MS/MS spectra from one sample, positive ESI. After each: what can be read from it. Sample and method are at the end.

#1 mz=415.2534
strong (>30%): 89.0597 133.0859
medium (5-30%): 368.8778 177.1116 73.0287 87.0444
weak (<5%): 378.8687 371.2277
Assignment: Nonaethylene glycol, OCCOCCOCCOCCOCCOCCOCCOCCOCCO or a close isomer (C18H38O10, [M+H]+). Class: Organooxygen compounds. Confidence 0.92. Elutes at 125 s.
Possible structures for C18H38O10 [M+H]+ (probability): Nonaethylene glycol, OCCOCCOCCOCCOCCOCCOCCOCCOCCO (0.45); something else (0.55)
Peak assignments: 73.0287 = C3H5O2+; 87.0444 = C4H7O2+; 89.0597 = C4H9O2+; 133.0859 = C6H13O3+; 177.1116 = C8H17O4+

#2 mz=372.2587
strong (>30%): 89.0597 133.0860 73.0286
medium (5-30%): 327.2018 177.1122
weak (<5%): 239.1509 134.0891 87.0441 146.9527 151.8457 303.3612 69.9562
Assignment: C16H38NO8+; most likely C16H34O8 as [M+NH4]+. No structure assigned. Class: Organooxygen compounds. Confidence 0.96. Elutes at 160 s.
Possible structures for C16H34O8 [M+NH4]+ (probability): CCOCCOCCOCCOCCOCCOCCOCCO (0.30); something else (0.70)
Peak assignments: 73.0286 = C3H5O2+; 89.0597 = C4H9O2+; 133.0860 = C6H13O3+; 177.1122 = C8H17O4+; 327.2018 = C14H31O8+ loss of C2H7N

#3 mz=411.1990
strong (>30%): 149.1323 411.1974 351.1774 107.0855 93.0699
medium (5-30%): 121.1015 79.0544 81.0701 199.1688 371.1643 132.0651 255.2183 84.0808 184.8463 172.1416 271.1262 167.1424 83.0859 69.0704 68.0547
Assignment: C19H32NaO8+; most likely C19H32O8 as [M+Na]+. No structure assigned. Class: Carboxylic acids and derivatives. Confidence 0.94. Elutes at 145 s.
Peak assignments: 69.0704 = C5H9+; 79.0544 = C6H7+; 81.0701 = C6H9+; 83.0859 = C6H11+; 93.0699 = C7H9+; 107.0855 = C8H11+; 121.1015 = C9H13+; 149.1323 = C11H17+; 167.1424 = C11H19O+; 199.1688 = C12H23O2+; 351.1774 = C17H28NaO6+ loss of C2H4O2; 411.1974 = precursor

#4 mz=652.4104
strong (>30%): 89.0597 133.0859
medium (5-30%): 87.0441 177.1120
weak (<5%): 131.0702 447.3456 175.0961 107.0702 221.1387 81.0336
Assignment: Tentative: HO-PEG14-OH (C28H58O15, [M+NH4]+), C(COCCOCCOCCOCCOCCO)OCCOCCOCCOCCOCCOCCOCCOCCO, or a close isomer. Elutes at 120 s.
Peak assignments: 87.0441 = C4H7O2+; 89.0597 = C4H9O2+; 131.0702 = C6H11O3+; 133.0859 = C6H13O3+; 175.0961 = C8H15O4+; 177.1120 = C8H17O4+; 221.1387 = C10H21O5+

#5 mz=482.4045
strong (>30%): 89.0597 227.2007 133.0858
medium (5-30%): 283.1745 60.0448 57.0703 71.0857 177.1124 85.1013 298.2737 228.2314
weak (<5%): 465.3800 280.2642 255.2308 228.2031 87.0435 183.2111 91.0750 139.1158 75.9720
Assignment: Ion formula C25H56NO7+; adduct and structure open. Confidence 0.99. Elutes at 161 s.
Peak assignments: 57.0703 = C4H9+; 71.0857 = C5H11+; 85.1013 = C6H13+; 227.2007 = C14H27O2+; 228.2314 = C14H30NO+; 283.1745 = C12H27O7+; 465.3800 = C25H53O7+ loss of NH3

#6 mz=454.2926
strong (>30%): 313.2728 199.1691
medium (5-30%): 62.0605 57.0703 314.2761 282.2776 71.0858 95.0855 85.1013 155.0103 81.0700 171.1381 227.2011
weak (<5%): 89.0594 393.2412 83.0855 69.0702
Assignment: Fragments are those of a lysophosphatidylethanolamine. Mass fits LPE 16:0, C21H44NO7P, as [M+H]+. Branching and the place of the chain on the backbone are not determined. Elutes at 149 s.
Peak assignments: 57.0703 = C4H9+; 62.0605 = C2H8NO+; 71.0858 = C5H11+; 81.0700 = C6H9+; 85.1013 = C6H13+; 89.0594 = C4H9O2+; 95.0855 = C7H11+; 155.0103 = C3H8O5P+; 171.1381 = C10H19O2+; 199.1691 = C12H23O2+; 227.2011 = C14H27O2+; 282.2776 = C18H36NO+; 313.2728 = C19H37O3+

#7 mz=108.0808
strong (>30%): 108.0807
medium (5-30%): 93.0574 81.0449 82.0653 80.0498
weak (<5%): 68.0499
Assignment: C7H10N+; most likely C7H9N as [M+H]+. No structure assigned. Confidence 0.98. Elutes at 184 s.
Possible structures for C7H9N [M+H]+ (probability): 2-ethylpyridine, CCc1ccccn1 (0.30); 3-ethylpyridine, CCc1cccnc1 (0.30); 4-Methylaniline, Cc1ccc(N)cc1 (0.09); something else (0.31)
Peak assignments: 68.0499 = C4H6N+ loss of C3H4; 80.0498 = C5H6N+ loss of C2H4; 82.0653 = C5H8N+ loss of C2H2; 93.0574 = C6H7N+•; 108.0807 = precursor

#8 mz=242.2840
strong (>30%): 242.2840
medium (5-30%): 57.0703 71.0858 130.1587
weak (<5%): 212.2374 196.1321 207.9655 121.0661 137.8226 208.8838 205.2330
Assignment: Ion formula C16H36N+; adduct and structure open. Class: Organonitrogen compounds. Confidence 1.00. Elutes at 158 s.
Peak assignments: 57.0703 = C4H9+; 71.0858 = C5H11+; 130.1587 = C8H20N+; 212.2374 = C14H30N+ loss of C2H6; 242.2840 = precursor

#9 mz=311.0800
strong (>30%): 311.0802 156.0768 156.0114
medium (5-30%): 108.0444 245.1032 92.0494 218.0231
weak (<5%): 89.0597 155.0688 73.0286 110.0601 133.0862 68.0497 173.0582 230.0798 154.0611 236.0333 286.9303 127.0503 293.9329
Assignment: [M+H]+, C12H14N4O4S, COc1cc(NS(=O)(=O)c2ccc(N)cc2)nc(OC)n1, Sulfadimethoxine [level 2] A positional isomer or stereoisomer could give the same spectrum. Elutes at 129 s.
Peak assignments: 92.0494 = C6H6N+ (piece *c1ccc(N)cc1); 108.0444 = C6H6NO+; 110.0601 = C6H8NO+; 127.0503 = C5H7N2O2+; 154.0611 = C6H8N3O2+ (piece *Nc1cc(OC)nc(OC)n1); 156.0114 = C6H6NO2S+ (piece *S(=O)(=O)c1ccc(N)cc1); 156.0768 = C6H10N3O2+ (piece *Nc1cc(OC)nc(OC)n1); 218.0231 = C6H8N3O4S+ (piece *S(=O)(=O)Nc1cc(OC)nc(OC)n1); 245.1032 = C12H13N4O2+ loss of H2O2S; 311.0802 = precursor

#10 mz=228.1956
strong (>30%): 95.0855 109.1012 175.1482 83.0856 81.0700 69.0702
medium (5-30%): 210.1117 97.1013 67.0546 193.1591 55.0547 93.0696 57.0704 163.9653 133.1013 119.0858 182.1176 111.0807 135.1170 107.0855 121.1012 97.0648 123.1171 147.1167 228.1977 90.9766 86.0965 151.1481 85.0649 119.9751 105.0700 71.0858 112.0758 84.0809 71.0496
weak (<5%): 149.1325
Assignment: Ion formula C13H26NO2+; adduct and structure open. Class: Fatty Acyls. Confidence 1.00. Elutes at 138 s.
Peak assignments: 55.0547 = C4H7+; 57.0704 = C4H9+; 67.0546 = C5H7+; 69.0702 = C5H9+; 71.0496 = C4H7O+; 71.0858 = C5H11+; 81.0700 = C6H9+; 83.0856 = C6H11+; 84.0809 = C5H10N+; 85.0649 = C5H9O+; 86.0965 = C5H12N+; 93.0696 = C7H9+; 95.0855 = C7H11+; 97.0648 = C6H9O+; 97.1013 = C7H13+; 105.0700 = C8H9+; 107.0855 = C8H11+; 109.1012 = C8H13+; 111.0807 = C7H11O+; 112.0758 = C6H10NO+; 119.0858 = C9H11+; 121.1012 = C9H13+; 123.1171 = C9H15+; 133.1013 = C10H13+ loss of C3H13NO2; 135.1170 = C10H15+ loss of C3H11NO2; 147.1167 = C11H15+ loss of C2H11NO2; 149.1325 = C11H17+ loss of C2H9NO2; 151.1481 = C11H19+ loss of C2H7NO2; 175.1482 = C13H19+ loss of 2 H2O + NH3; 193.1591 = C13H21O+ loss of H2O + NH3; 228.1977 = precursor

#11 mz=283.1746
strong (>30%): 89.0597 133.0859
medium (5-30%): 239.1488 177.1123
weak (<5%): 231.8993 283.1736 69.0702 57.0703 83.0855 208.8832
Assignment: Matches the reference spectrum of Hexaethylene glycol. Formula C12H26O7, ion [M+H]+, structure OCCOCCOCCOCCOCCOCCO. A positional isomer or stereoisomer could give the same spectrum. Compound class: Organooxygen compounds. Co-elutes with scan 5, which gives this ion as a fragment: possibly formed in the source. Elutes at 159 s.
Peak assignments: 89.0597 = C4H9O2+ (piece *CCOCCO); 133.0859 = C6H13O3+ (piece *CCOCCOCCO); 177.1123 = C8H17O4+ (piece *CCOCCOCCOCCO); 239.1488 = C10H23O6+ loss of C2H4O; 283.1736 = precursor

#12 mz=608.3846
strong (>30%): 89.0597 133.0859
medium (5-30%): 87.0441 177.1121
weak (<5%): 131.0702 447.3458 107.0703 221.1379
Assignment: Formula C26H54O14, ion [M+NH4]+. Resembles HO-PEG13-OH (OCCOCCOCCOCCOCCOCCOCCOCCOCCOCCOCCOCCOCCO) but not peak for peak; possibly an isomer. Elutes at 119 s.
Peak assignments: 87.0441 = C4H7O2+; 89.0597 = C4H9O2+; 133.0859 = C6H13O3+; 177.1121 = C8H17O4+; 221.1379 = C10H21O5+

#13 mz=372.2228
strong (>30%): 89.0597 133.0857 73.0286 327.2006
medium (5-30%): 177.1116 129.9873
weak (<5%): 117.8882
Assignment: C15H34NO9+; most likely C15H30O9 as [M+NH4]+. No structure assigned. Class: Carboxylic acids and derivatives. Confidence 0.99. Elutes at 164 s.
Possible structures for C15H30O9 [M+NH4]+ (probability): O=COCCOCCOCCOCCOCCOCCOCCO (in silico) (0.22); O=C(O)CCOCCOCCOCCOCCOCCOCCO (0.05); something else (0.73)
Peak assignments: 73.0286 = C3H5O2+; 89.0597 = C4H9O2+; 133.0857 = C6H13O3+; 177.1116 = C8H17O4+; 327.2006 = C14H31O8+ loss of CH3NO

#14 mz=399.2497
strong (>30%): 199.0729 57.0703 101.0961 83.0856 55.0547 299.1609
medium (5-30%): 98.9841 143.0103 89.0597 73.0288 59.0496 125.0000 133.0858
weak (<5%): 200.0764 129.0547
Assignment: Tri(butoxyethyl)phosphate, CCCCOCCOP(=O)(OCCOCCCC)OCCOCCCC or a close isomer (C18H39O7P, [M+H]+). Confidence 0.95. Elutes at 152 s.
Possible structures for C18H39O7P [M+H]+ (probability): Tri(butoxyethyl)phosphate, CCCCOCCOP(=O)(OCCOCCCC)OCCOCCCC (0.48); something else (0.52)
Peak assignments: 55.0547 = C4H7+; 57.0703 = C4H9+; 59.0496 = C3H7O+; 73.0288 = C3H5O2+; 83.0856 = C6H11+; 89.0597 = C4H9O2+; 98.9841 = H4O4P+; 101.0961 = C6H13O+; 125.0000 = C2H6O4P+; 133.0858 = C6H13O3+; 143.0103 = C2H8O5P+; 199.0729 = C6H16O5P+; 299.1609 = C12H28O6P+

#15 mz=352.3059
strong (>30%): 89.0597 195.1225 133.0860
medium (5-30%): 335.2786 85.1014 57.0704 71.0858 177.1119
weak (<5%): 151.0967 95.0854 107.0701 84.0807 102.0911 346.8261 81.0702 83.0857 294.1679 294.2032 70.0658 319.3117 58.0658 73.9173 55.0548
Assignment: C18H42NO5+; most likely C18H38O5 as [M+NH4]+. No structure assigned. Class: Organooxygen compounds. Confidence 0.96. Elutes at 152 s.
Possible structures for C18H38O5 [M+NH4]+ (probability): 2-[2-[2-(2-decoxyethoxy)ethoxy]ethoxy]ethanol, CCCCCCCCCCOCCOCCOCCOCCO (0.37); 2-[2-[2-[2-(8-methylnonoxy)ethoxy]ethoxy]ethoxy]ethanol, CC(C)CCCCCCCOCCOCCOCCOCCO (0.05); something else (0.58)
Peak assignments: 57.0704 = C4H9+; 71.0858 = C5H11+; 85.1014 = C6H13+; 95.0854 = C7H11+; 107.0701 = C4H11O3+; 151.0967 = C6H15O4+; 195.1225 = C8H19O5+; 335.2786 = C18H39O5+ loss of NH3

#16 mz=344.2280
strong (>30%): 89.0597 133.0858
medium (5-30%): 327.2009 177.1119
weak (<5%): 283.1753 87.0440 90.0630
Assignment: [M+NH4]+ of C14H30O8: heptaethylene glycol, OCCOCCOCCOCCOCCOCCOCCO. Class: Organooxygen compounds. Confidence 0.96. Elutes at 146 s.
Possible structures for C14H30O8 [M+NH4]+ (probability): heptaethylene glycol, OCCOCCOCCOCCOCCOCCOCCO (0.96); something else (0.04)
Peak assignments: 89.0597 = C4H9O2+ (piece *CCOCCO); 133.0858 = C6H13O3+ (piece *CCOCCOCCO); 177.1119 = C8H17O4+ (piece *CCOCCOCCOCCO); 327.2009 = C14H31O8+ loss of NH3

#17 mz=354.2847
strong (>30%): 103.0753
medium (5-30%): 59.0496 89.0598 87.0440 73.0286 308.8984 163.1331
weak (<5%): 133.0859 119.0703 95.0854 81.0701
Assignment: C17H40NO6+; most likely C17H36O6 as [M+NH4]+. No structure assigned. Class: Organooxygen compounds. Confidence 0.93. Elutes at 147 s.
Possible structures for C17H36O6 [M+NH4]+ (probability): CCCCOCCOCCOCOCCOCCOCCCC (0.33); something else (0.67)
Peak assignments: 59.0496 = C3H7O+; 73.0286 = C3H5O2+; 87.0440 = C4H7O2+; 89.0598 = C4H9O2+; 103.0753 = C5H11O2+; 133.0859 = C6H13O3+; 163.1331 = C8H19O3+

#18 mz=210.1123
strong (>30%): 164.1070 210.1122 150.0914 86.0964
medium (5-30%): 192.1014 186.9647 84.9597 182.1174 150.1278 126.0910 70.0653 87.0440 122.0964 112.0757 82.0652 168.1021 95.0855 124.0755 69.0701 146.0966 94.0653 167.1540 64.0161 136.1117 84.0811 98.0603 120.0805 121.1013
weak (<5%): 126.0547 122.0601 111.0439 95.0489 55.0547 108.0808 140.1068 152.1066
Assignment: Ion formula C11H16NO3+; adduct and structure open. Confidence 0.99. Elutes at 138 s.
Peak assignments: 55.0547 = C4H7+; 69.0701 = C5H9+; 70.0653 = C4H8N+; 82.0652 = C5H8N+; 84.0811 = C5H10N+; 86.0964 = C5H12N+; 87.0440 = C4H7O2+; 94.0653 = C6H8N+; 95.0489 = C6H7O+; 95.0855 = C7H11+; 98.0603 = C5H8NO+; 108.0808 = C7H10N+; 111.0439 = C6H7O2+ loss of C5H9NO; 112.0757 = C6H10NO+ loss of C5H6O2; 120.0805 = C8H10N+ loss of C3H6O3; 121.1013 = C9H13+ loss of C2H3NO3; 122.0601 = C7H8NO+ loss of C4H8O2; 122.0964 = C8H12N+ loss of C3H4O3; 124.0755 = C7H10NO+ loss of C4H6O2; 126.0547 = C6H8NO2+ loss of C5H8O; 126.0910 = C7H12NO+ loss of C4H4O2; 136.1117 = C9H14N+ loss of C2H2O3; 140.1068 = C8H14NO+ loss of C3H2O2; 146.0966 = C10H12N+ loss of CH2O2 + H2O; 150.0914 = C9H12NO+ loss of C2H4O2; 152.1066 = C9H14NO+ loss of C2H2O2; 164.1070 = C10H14NO+ loss of CH2O2; 168.1021 = C9H14NO2+ loss of C2H2O; 182.1174 = C10H16NO2+ loss of CO; 192.1014 = C11H14NO2+ loss of H2O; 210.1122 = precursor

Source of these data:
Instrument: Q Exactive
Study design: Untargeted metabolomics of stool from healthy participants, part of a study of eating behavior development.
This injection: run type: blank; method: C18 RP-UHPLC, Q Exactive, positive mode
Dataset: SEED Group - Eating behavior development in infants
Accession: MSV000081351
